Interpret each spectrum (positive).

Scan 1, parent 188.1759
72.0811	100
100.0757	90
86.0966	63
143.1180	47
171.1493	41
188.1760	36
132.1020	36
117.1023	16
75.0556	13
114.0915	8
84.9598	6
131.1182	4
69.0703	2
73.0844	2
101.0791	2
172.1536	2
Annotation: Level 3: C9H21N3O | [M+H]+ | N1-Acetylspermidine or isomer | CC(=O)NCCCNCCCCN. Eluted at 36 s.
Annotated peaks: 72.0811 C4H10N+; 86.0966 C5H12N+; 100.0757 C5H10NO+ (loss of C4H12N2); 114.0915 C6H12NO+ (loss of C3H10N2); 117.1023 C5H13N2O+ (loss of C4H9N); 131.1182 C6H15N2O+ (loss of C3H7N); 143.1180 C7H15N2O+ (loss of C2H7N); 171.1493 C9H19N2O+ (loss of NH3); 188.1760 precursor

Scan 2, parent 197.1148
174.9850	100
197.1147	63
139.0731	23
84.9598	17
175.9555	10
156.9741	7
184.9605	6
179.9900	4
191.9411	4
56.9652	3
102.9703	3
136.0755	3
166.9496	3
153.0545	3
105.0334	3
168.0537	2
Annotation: Unknown. Eluted at 104 s.

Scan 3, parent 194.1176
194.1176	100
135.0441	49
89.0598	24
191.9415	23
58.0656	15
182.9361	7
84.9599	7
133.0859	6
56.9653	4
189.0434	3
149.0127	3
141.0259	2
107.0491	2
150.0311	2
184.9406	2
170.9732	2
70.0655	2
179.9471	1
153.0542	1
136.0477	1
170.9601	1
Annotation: Composition C11H16NO2+; not identified further. Eluted at 67 s.
Possible structures for C11H16NO2 [M]+ (probability): (4-carboxyphenyl)methyl-trimethylazanium, C[N+](C)(C)Cc1ccc(C(=O)O)cc1: 0.27; none of these: 0.73
Annotated peaks: 58.0656 C3H8N+; 107.0491 C7H7O+ (loss of C4H9NO); 135.0441 C8H7O2+ (loss of C3H9N); 194.1176 precursor

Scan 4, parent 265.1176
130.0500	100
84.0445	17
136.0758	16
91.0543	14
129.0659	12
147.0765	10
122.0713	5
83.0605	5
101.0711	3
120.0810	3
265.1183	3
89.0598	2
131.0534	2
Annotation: Phenylacetylglutamine, C13H16N2O4, [M+H]+, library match (level 2). SMILES NC(=O)CCC(NC(=O)Cc1ccccc1)C(=O)O. Belongs to Organic acids and derivatives / Carboxylic acids and derivatives. Eluted at 90 s.
Annotated peaks: 83.0605 C4H7N2+; 84.0445 C4H6NO+; 91.0543 C7H7+ benzyl/tropylium; 101.0711 C4H9N2O+; 129.0659 C5H9N2O2+; 130.0500 C5H8NO3+; 136.0758 C8H10NO+; 147.0765 C5H11N2O3+; 265.1183 precursor

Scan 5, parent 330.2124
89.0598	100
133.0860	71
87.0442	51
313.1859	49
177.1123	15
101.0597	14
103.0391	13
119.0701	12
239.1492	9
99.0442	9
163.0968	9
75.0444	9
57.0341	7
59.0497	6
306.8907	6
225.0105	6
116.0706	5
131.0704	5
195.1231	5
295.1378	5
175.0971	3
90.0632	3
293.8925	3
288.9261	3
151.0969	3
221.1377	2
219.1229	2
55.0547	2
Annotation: C13H32NO8+; most likely C13H28O8 as [M+NH4]+. No structure assigned. Class: Glycerolipids. Eluted at 61 s.
Possible structures for C13H28O8 [M+NH4]+ (probability): OCCOCCOCCOCC(O)COCCOCCO (in silico): 0.07; OCCOCCOCCOCCOCC(O)COCCO (in silico): 0.04; pentaerythritol ethoxylate (3/4 EO/OH), OCCOCC(COCCO)(COCCO)COCCO: 0.03; none of these: 0.86
Annotated peaks: 57.0341 C3H5O+; 59.0497 C3H7O+; 75.0444 C3H7O2+; 87.0442 C4H7O2+; 89.0598 C4H9O2+; 99.0442 C5H7O2+; 101.0597 C5H9O2+; 103.0391 C4H7O3+; 119.0701 C5H11O3+; 131.0704 C6H11O3+; 163.0968 C7H15O4+; 177.1123 C8H17O4+; 195.1231 C8H19O5+; 239.1492 C10H23O6+ (loss of C3H9NO2); 313.1859 C13H29O8+ (loss of NH3)

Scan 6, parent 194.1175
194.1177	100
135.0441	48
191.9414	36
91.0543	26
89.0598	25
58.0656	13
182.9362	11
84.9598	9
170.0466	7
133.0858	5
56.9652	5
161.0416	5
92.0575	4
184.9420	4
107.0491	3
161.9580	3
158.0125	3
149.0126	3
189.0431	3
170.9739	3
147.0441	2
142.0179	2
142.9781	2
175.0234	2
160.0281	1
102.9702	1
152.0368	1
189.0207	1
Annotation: Composition C11H16NO2+; not identified further. Eluted at 98 s.
Possible structures for C11H16NO2 [M]+ (probability): (4-carboxyphenyl)methyl-trimethylazanium, C[N+](C)(C)Cc1ccc(C(=O)O)cc1: 0.26; none of these: 0.74
Annotated peaks: 58.0656 C3H8N+; 91.0543 C7H7+; 107.0491 C7H7O+ (loss of C4H9NO); 135.0441 C8H7O2+ (loss of C3H9N); 194.1177 precursor

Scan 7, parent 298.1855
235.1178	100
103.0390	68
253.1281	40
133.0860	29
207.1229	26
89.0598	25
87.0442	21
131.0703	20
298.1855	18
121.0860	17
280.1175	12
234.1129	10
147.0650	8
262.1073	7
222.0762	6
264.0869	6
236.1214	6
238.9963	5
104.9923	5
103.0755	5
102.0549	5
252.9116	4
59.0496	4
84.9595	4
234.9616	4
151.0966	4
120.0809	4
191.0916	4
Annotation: C12H28NO7+; most likely C12H24O7 as [M+NH4]+. No structure assigned. Class: Carboxylic acids and derivatives. Eluted at 37 s.
Possible structures for C12H24O7 [M+NH4]+ (probability): CCOC(=O)COCCOCCOCCOCCO: 0.48; none of these: 0.52
Annotated peaks: 59.0496 C3H7O+; 87.0442 C4H7O2+; 89.0598 C4H9O2+; 103.0390 C4H7O3+; 103.0755 C5H11O2+; 121.0860 C5H13O3+; 131.0703 C6H11O3+; 147.0650 C6H11O4+; 207.1229 C9H19O5+ (loss of C3H9NO2); 235.1178 C10H19O6+ (loss of C2H9NO); 253.1281 C10H21O7+ (loss of C2H7N); 298.1855 precursor

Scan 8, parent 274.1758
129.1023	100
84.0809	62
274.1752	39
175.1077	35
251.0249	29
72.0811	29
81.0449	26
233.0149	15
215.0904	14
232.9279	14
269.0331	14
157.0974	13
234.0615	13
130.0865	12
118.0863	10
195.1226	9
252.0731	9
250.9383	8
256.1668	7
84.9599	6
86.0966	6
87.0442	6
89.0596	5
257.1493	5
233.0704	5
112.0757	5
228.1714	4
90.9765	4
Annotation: Composition C12H24N3O4+; not identified further. Eluted at 32 s.
Possible structures for C12H23N3O4 [M+H]+ (probability): Gly-Val-Val, CC(C)C(NC(=O)C(NC(=O)CN)C(C)C)C(=O)O: 0.14; CCC(NC(C)=O)C(=O)NC(CCCCN)C(=O)O (in silico): 0.03; none of these: 0.83
Annotated peaks: 72.0811 C4H10N+; 81.0449 C4H5N2+; 84.0809 C5H10N+; 86.0966 C5H12N+; 87.0442 C4H7O2+; 89.0596 C4H9O2+; 112.0757 C6H10NO+; 118.0863 C5H12NO2+; 129.1023 C6H13N2O+; 130.0865 C6H12NO2+; 157.0974 C7H13N2O2+; 175.1077 C7H15N2O3+ (loss of C5H9NO); 228.1714 C11H22N3O2+ (loss of CH2O2); 257.1493 C12H21N2O4+ (loss of NH3); 274.1752 precursor

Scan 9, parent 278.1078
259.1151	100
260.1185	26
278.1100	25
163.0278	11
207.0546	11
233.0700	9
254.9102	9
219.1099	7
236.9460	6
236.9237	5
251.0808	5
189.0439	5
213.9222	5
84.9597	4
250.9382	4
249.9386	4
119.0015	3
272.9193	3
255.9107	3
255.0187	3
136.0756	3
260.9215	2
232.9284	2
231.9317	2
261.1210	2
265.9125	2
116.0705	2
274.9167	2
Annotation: Not annotated. Eluted at 49 s.

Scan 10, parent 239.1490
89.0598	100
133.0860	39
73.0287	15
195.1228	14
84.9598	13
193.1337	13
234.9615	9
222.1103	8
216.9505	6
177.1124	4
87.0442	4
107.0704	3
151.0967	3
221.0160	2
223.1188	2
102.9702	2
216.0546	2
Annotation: Composition C10H23O6+; not identified further. Class: Organooxygen compounds. Eluted at 61 s.
Annotated peaks: 73.0287 C3H5O2+; 89.0598 C4H9O2+; 177.1124 C8H17O4+ (loss of C2H6O2); 195.1228 C8H19O5+ (loss of C2H4O)

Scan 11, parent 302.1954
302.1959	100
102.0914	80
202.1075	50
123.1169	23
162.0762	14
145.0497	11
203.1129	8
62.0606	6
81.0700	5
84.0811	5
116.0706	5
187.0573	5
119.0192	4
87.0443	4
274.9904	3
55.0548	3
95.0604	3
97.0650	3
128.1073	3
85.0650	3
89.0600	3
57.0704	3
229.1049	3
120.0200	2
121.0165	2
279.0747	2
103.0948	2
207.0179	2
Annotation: C15H28NO5+; most likely C15H27NO5 as [M+H]+. No structure assigned. Eluted at 34 s.
Possible structures for C15H27NO5 [M+H]+ (probability): CC1(C)CC(O)CC(C)(C)N1CCOC(=O)CCC(=O)O: 0.30; CC1(C)CC(OC(=O)CCC(=O)O)CC(C)(C)N1CCO: 0.30; none of these: 0.40
Annotated peaks: 62.0606 C2H8NO+; 81.0700 C6H9+; 84.0811 C5H10N+; 87.0443 C4H7O2+; 102.0914 C5H12NO+; 116.0706 C5H10NO2+; 123.1169 C9H15+; 145.0497 C6H9O4+; 162.0762 C6H12NO4+; 202.1075 C9H16NO4+; 302.1959 precursor

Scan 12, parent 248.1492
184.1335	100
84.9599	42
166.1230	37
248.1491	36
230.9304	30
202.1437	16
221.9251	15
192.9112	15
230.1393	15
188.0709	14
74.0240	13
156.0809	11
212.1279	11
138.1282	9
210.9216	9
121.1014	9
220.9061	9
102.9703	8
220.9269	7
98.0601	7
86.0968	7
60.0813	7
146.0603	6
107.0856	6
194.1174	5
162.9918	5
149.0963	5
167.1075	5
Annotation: Composition C11H22NO5+; not identified further. Eluted at 76 s.
Annotated peaks: 60.0813 C3H10N+; 74.0240 C2H4NO2+; 86.0968 C5H12N+; 98.0601 C5H8NO+; 107.0856 C8H11+; 121.1014 C9H13+; 138.1282 C9H16N+; 146.0603 C9H8NO+; 149.0963 C10H13O+ (loss of CH9NO4); 166.1230 C10H16NO+ (loss of CH6O4); 167.1075 C10H15O2+ (loss of CH7NO3); 184.1335 C10H18NO2+ (loss of CH2O2 + H2O); 194.1174 C11H16NO2+ (loss of 3 H2O); 202.1437 C10H20NO3+ (loss of CH2O2); 212.1279 C11H18NO3+ (loss of 2 H2O); 230.1393 C11H20NO4+ (loss of H2O); 248.1491 precursor

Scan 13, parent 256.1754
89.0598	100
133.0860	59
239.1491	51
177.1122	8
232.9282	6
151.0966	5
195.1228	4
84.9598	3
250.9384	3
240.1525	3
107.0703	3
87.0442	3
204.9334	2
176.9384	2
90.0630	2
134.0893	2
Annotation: [M+NH4]+ of C10H22O6. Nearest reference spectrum pentaethylene glycol, OCCOCCOCCOCCOCCO; the fit is partial, so an isomer is as likely. Eluted at 39 s.
Annotated peaks: 87.0442 C4H7O2+; 89.0598 C4H9O2+; 177.1122 C8H17O4+ (loss of C2H9NO2)

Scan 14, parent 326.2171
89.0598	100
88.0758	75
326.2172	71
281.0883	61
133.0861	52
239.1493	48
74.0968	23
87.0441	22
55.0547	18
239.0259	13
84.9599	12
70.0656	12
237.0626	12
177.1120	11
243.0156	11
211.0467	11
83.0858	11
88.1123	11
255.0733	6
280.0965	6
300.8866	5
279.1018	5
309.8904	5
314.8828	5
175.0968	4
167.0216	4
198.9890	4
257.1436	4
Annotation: Composition C14H32NO7+; not identified further. Another ion of the same compound would help confirm this. Eluted at 54 s.
Annotated peaks: 55.0547 C4H7+; 70.0656 C4H8N+; 74.0968 C4H12N+; 83.0858 C6H11+; 87.0441 C4H7O2+; 88.0758 C4H10NO+; 88.1123 C5H14N+; 89.0598 C4H9O2+; 175.0968 C8H15O4+; 177.1120 C8H17O4+; 239.1493 C10H23O6+ (loss of C4H9NO); 326.2172 precursor

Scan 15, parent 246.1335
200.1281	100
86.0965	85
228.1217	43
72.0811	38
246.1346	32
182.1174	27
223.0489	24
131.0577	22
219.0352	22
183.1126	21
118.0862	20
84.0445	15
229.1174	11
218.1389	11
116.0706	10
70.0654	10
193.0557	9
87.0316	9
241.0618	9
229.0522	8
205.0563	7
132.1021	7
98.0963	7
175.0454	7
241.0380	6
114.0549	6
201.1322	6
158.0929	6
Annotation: Composition C11H20NO5+; not identified further. Class: Carboxylic acids and derivatives. Eluted at 24 s.
Annotated peaks: 70.0654 C4H8N+; 72.0811 C4H10N+; 84.0445 C4H6NO+; 86.0965 C5H12N+; 98.0963 C6H12N+; 114.0549 C5H8NO2+; 116.0706 C5H10NO2+; 118.0862 C5H12NO2+; 132.1021 C6H14NO2+; 182.1174 C10H16NO2+ (loss of CH2O2 + H2O); 200.1281 C10H18NO3+ (loss of CH2O2); 218.1389 C10H20NO4+ (loss of CO); 246.1346 precursor

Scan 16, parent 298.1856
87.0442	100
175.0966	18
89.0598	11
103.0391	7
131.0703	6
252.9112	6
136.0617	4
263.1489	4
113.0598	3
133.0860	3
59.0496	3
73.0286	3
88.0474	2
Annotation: C12H28NO7+; most likely C12H24O7 as [M+NH4]+. No structure assigned. Eluted at 68 s.
Possible structures for C12H24O7 [M+NH4]+ (probability): O=CCOCCOCCOCCOCCOCCO: 0.13; 1,4,7,10,13,16-hexaoxacyclooctadecan-2-ol, OC1COCCOCCOCCOCCOCCO1: 0.06; none of these: 0.81
Annotated peaks: 87.0442 C4H7O2+; 89.0598 C4H9O2+; 103.0391 C4H7O3+; 131.0703 C6H11O3+

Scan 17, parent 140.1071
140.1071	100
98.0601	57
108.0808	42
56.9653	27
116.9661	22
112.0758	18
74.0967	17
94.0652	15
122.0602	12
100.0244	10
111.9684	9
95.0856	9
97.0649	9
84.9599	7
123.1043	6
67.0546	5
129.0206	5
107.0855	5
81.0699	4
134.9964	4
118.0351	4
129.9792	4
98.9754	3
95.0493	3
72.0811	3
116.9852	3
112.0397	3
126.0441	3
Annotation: C8H14NO+; most likely C8H13NO as [M+H]+. No structure assigned. Eluted at 66 s.
Annotated peaks: 67.0546 C5H7+ (loss of C3H7NO); 72.0811 C4H10N+ (loss of C4H4O); 74.0967 C4H12N+ (loss of C4H2O); 81.0699 C6H9+ (loss of C2H5NO); 94.0652 C6H8N+ (loss of C2H6O); 95.0493 C6H7O+ (loss of C2H7N); 95.0856 C7H11+ (loss of CH3NO); 97.0649 C6H9O+ (loss of C2H5N); 98.0601 C5H8NO+ (loss of C3H6); 108.0808 C7H10N+ (loss of CH4O); 112.0758 C6H10NO+ (loss of C2H4); 140.1071 precursor

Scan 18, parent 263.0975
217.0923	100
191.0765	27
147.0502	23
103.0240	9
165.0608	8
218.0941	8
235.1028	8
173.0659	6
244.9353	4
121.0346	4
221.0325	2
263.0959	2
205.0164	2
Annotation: Not annotated. Eluted at 30 s.

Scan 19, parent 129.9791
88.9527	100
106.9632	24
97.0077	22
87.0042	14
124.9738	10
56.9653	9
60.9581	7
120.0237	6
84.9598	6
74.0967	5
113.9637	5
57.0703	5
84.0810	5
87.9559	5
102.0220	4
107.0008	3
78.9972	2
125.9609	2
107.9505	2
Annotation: Unknown. Eluted at 87 s.

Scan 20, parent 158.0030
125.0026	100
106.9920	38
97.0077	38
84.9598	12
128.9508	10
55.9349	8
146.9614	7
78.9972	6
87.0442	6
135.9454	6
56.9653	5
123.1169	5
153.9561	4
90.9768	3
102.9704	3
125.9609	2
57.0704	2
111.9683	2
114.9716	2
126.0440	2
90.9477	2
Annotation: No confident match or formula. Eluted at 103 s.

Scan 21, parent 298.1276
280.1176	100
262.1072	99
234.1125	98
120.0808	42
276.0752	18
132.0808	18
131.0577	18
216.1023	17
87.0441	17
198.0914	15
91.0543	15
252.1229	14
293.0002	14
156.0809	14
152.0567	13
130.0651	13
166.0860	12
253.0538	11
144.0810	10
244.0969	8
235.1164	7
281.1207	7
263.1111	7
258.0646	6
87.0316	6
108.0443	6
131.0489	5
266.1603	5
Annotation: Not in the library, but it fragments like a known compound (O=CC(NC(Cc1ccccc1)C(=O)O)C(O)C(O)C(O)CO) offset by -30.0106 = -CH2O. Likely C14H19NO6, observed as [M+H]+. The link is tentative. Eluted at 31 s.
Annotated peaks: 87.0441 C4H7O2+; 91.0543 C7H7+; 120.0808 C8H10N+; 130.0651 C9H8N+; 131.0489 C9H7O+; 132.0808 C9H10N+; 144.0810 C10H10N+; 156.0809 C11H10N+; 166.0860 C9H12NO2+; 198.0914 C13H12NO+; 216.1023 C13H14NO2+ (loss of CH6O4); 234.1125 C13H16NO3+ (loss of CH2O2 + H2O); 244.0969 C14H14NO3+ (loss of 3 H2O); 252.1229 C13H18NO4+ (loss of CH2O2); 262.1072 C14H16NO4+ (loss of 2 H2O); 280.1176 C14H18NO5+ (loss of H2O)

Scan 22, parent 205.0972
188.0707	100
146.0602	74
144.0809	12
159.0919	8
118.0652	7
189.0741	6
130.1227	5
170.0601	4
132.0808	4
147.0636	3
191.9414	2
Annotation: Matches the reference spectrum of Tryptophan. Formula C11H12N2O2, ion [M+H]+, structure NC(Cc1c[nH]c2ccccc12)C(=O)O. Alternative with the same formula: O=C(O)CNCc1c[nH]c2ccccc12. Eluted at 47 s.
Annotated peaks: 118.0652 C8H8N+ (loss of C3H5NO2); 132.0808 C9H10N+ (loss of C2H3NO2); 144.0809 C10H10N+ (loss of CH3NO2); 146.0602 C9H8NO+ (loss of C2H5NO); 159.0919 C10H11N2+ (loss of CH2O2); 170.0601 C11H8NO+ (loss of H2O + NH3); 188.0707 C11H10NO2+ (loss of NH3)

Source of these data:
Organism: Homo sapiens
Acquired on: Q Exactive
Study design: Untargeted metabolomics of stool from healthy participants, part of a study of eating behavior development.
Method: C18 RP-UHPLC, Q Exactive, positive mode
Material: stool
Clinical group: healthy
Extract: ethanol-water (9:1)
Title: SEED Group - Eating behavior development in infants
Tags: Metabolomics
